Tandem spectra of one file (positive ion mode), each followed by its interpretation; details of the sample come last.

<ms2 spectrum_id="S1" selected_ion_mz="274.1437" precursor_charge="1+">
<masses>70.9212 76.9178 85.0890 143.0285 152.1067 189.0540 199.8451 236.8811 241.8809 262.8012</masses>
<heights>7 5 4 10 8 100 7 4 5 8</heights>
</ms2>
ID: Ion formula C16H20NO3+; adduct and structure open. RT = 7.7 min.
Assigned peaks: 152.1067 = C9H14NO+ | 189.0540 = C11H9O3+ (C5H11N lost)

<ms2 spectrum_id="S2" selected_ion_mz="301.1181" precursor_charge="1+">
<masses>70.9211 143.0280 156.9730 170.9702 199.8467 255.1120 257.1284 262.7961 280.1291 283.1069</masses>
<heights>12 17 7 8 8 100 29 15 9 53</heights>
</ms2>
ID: Ion formula C16H17N2O4+; adduct and structure open. RT = 6.6 min.
Assigned peaks: 255.1120 = C15H15N2O2+ (CH2O2 lost) | 257.1284 = C15H17N2O2+ (CO2 lost) | 283.1069 = C16H15N2O3+ (H2O lost)

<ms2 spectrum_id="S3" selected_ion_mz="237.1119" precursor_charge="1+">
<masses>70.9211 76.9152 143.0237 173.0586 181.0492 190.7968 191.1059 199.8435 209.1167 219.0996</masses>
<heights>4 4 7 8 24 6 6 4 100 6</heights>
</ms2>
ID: Ion formula C13H17O4+; adduct and structure open. RT = 9.7 min.
Assigned peaks: 173.0586 = C11H9O2+ (C2H8O2 lost) | 181.0492 = C9H9O4+ (C4H8 lost) | 191.1059 = C12H15O2+ (CH2O2 lost) | 209.1167 = C12H17O3+ (CO lost)

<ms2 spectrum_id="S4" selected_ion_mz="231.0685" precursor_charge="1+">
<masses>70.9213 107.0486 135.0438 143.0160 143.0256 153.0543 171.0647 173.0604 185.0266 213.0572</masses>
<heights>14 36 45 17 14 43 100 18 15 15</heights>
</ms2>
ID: Best ion formula, uncertain: C10H15O4S+. RT = 3.2 min.
Assigned peaks: 107.0486 = C7H7O+ | 135.0438 = C8H7O2+ (C2H8O2S lost) | 153.0543 = C8H9O3+ (C2H6OS lost) | 171.0647 = C8H11O4+ (C2H4S lost) | 185.0266 = C8H9O3S+ (C2H6O lost) | 213.0572 = C10H13O3S+ (H2O lost)

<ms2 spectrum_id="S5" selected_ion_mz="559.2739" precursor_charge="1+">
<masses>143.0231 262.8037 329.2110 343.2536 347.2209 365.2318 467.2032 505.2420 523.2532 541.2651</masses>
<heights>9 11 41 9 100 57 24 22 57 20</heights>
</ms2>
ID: Ion formula C27H43O12+; adduct and structure open. Likely class: Steroids and steroid derivatives. RT = 5.7 min.
Assigned peaks: 329.2110 = C21H29O3+ | 347.2209 = C21H31O4+ | 365.2318 = C21H33O5+ | 505.2420 = C27H37O9+ (3 H2O lost) | 523.2532 = C27H39O10+ (2 H2O lost)

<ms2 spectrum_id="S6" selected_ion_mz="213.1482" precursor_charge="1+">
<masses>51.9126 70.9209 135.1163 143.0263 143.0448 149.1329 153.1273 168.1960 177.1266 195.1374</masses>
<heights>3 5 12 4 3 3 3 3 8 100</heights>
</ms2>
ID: Likely formula C12H20O3 ([M+H]+, ion C12H21O3+). RT = 7.3 min.
Assigned peaks: 135.1163 = C10H15+ (C2H6O3 lost) | 177.1266 = C12H17O+ (2 H2O lost) | 195.1374 = C12H19O2+ (H2O lost)

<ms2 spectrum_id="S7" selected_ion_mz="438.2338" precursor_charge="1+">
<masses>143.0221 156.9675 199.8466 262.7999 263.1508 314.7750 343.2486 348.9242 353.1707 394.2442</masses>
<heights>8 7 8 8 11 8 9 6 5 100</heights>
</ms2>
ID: No annotation. RT = 5.2 min

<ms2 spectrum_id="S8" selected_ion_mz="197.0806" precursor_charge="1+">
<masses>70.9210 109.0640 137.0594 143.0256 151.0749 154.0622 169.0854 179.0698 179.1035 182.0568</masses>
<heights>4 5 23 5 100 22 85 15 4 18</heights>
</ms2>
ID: Likely formula C10H12O4 ([M+H]+, ion C10H13O4+). RT = 6.5 min.
Ranked candidates for C10H12O4 [M+H]+: 2,6-dimethoxy-3,5-dimethylcyclohexa-2,5-diene-1,4-dione, COC1=C(C)C(=O)C(C)=C(OC)C1=O: 0.07 | Aurantiogliocladin, COC1=C(OC)C(=O)C(C)=C(C)C1=O: 0.05 | 4,5-dimethoxy-3,6-dimethylcyclohexa-3,5-diene-1,2-dione, COC1=C(C)C(=O)C(=O)C(C)=C1OC: 0.04 | other: 0.84
Assigned peaks: 109.0640 = C7H9O+ (C3H4O3 lost) | 137.0594 = C8H9O2+ (C2H4O2 lost) | 151.0749 = C9H11O2+ (CH2O2 lost) | 154.0622 = C8H10O3+• | 169.0854 = C9H13O3+ (CO lost) | 179.0698 = C10H11O3+ (H2O lost) | 182.0568 = C9H10O4+•

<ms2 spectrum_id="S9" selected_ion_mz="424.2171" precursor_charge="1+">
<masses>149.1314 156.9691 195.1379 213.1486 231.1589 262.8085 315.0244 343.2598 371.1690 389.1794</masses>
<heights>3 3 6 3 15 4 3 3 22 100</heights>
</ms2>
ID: Likely formula C18H30O10 ([M+NH4]+, ion C18H34NO10+). RT = 6.5 min.
Assigned peaks: 195.1379 = C12H19O2+ | 231.1589 = C12H23O4+ | 371.1690 = C18H27O8+ (2 H2O + NH3 lost) | 389.1794 = C18H29O9+ (H2O + NH3 lost)

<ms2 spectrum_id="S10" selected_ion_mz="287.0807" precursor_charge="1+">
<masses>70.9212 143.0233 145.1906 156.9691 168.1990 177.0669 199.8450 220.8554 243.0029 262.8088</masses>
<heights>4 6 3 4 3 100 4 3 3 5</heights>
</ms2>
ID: Not annotated. RT = 4.7 min

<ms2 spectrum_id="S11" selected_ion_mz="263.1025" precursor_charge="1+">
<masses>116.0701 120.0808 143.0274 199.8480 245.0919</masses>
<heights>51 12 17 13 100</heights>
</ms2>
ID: Likely formula C13H14N2O4 ([M+H]+, ion C13H15N2O4+). RT = 4.5 min.
Ranked candidates for C13H14N2O4 [M+H]+: Neothramycin A, COc1cc2c(cc1O)N=CC1CCC(O)N1C2=O: 0.26 | other: 0.74
Assigned peaks: 116.0701 = C5H10NO2+ | 120.0808 = C8H10N+ | 245.0919 = C13H13N2O3+ (H2O lost)

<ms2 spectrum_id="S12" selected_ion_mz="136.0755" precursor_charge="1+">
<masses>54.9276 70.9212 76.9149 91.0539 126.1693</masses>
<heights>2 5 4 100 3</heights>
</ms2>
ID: Ion formula C8H10NO+; adduct and structure open. RT = 4.9 min.
Assigned peaks: 91.0539 = C7H7+ (CH3NO lost)

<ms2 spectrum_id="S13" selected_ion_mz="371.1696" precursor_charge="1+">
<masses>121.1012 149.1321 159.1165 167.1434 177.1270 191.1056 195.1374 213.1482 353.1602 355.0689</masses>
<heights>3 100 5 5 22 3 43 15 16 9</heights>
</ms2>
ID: Ion formula C18H27O8+; adduct and structure open. RT = 6.4 min.
Assigned peaks: 149.1321 = C11H17+ | 159.1165 = C12H15+ | 167.1434 = C11H19O+ | 177.1270 = C12H17O+ | 195.1374 = C12H19O2+ | 213.1482 = C12H21O3+

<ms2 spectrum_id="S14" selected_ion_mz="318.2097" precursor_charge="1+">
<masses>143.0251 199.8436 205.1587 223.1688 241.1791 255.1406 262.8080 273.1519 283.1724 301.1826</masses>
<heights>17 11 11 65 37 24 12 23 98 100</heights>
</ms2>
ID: Ion formula C16H32NO3S+; adduct and structure open. RT = 7.1 min.
Assigned peaks: 205.1587 = C14H21O+ | 223.1688 = C14H23O2+ (C2H9NOS lost) | 241.1791 = C14H25O3+ (C2H7NS lost) | 255.1406 = C14H23O2S+ (C2H9NO lost) | 273.1519 = C14H25O3S+ (C2H7N lost) | 283.1724 = C16H27O2S+ (H2O + NH3 lost) | 301.1826 = C16H29O3S+ (NH3 lost)

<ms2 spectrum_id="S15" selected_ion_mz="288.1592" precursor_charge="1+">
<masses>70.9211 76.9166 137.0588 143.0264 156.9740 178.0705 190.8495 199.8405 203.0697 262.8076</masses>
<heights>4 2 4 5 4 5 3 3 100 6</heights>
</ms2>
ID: Ion formula C17H22NO3+; adduct and structure open. RT = 7.1 min.
Assigned peaks: 203.0697 = C12H11O3+ (C5H11N lost)

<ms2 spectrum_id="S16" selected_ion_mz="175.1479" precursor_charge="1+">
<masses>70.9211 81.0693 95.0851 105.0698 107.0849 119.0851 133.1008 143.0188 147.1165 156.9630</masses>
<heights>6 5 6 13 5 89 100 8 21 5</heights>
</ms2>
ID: Ion formula C13H19+; adduct and structure open. RT = 4.7 min.
Ranked candidates for C13H20O [M+H-H2O]+: 2,5,5-trimethyl-1,3,6,7-tetrahydronaphthalen-2-ol, CC1(O)CC=C2C(=CCCC2(C)C)C1: 0.12 | CC1=CC2=CC(O)CC(C)(C)C2CC1 (in silico): 0.03 | other: 0.85
Assigned peaks: 81.0693 = C6H9+ (C7H10 lost) | 95.0851 = C7H11+ (C6H8 lost) | 105.0698 = C8H9+ (C5H10 lost) | 107.0849 = C8H11+ (C5H8 lost) | 119.0851 = C9H11+ (C4H8 lost) | 133.1008 = C10H13+ (C3H6 lost) | 147.1165 = C11H15+ (C2H4 lost)

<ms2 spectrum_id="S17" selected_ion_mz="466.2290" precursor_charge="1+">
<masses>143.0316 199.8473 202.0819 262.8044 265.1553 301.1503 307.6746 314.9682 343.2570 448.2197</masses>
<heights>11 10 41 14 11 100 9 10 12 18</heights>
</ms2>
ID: Likely formula C21H31N5O7 ([M+H]+, ion C21H32N5O7+). Likely class: Polypeptides. RT = 5.1 min.
Assigned peaks: 202.0819 = C7H12N3O4+ | 301.1503 = C12H21N4O5+ | 448.2197 = C21H30N5O6+ (H2O lost)

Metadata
Species: Homo sapiens
MS platform: LTQ Orbitrap
Treatment: blueberry (Vaccinium corymbosum) supplement
Method: positive ionization, DDA, LTQ Orbitrap
Time: 360 min
Material: urine
Study: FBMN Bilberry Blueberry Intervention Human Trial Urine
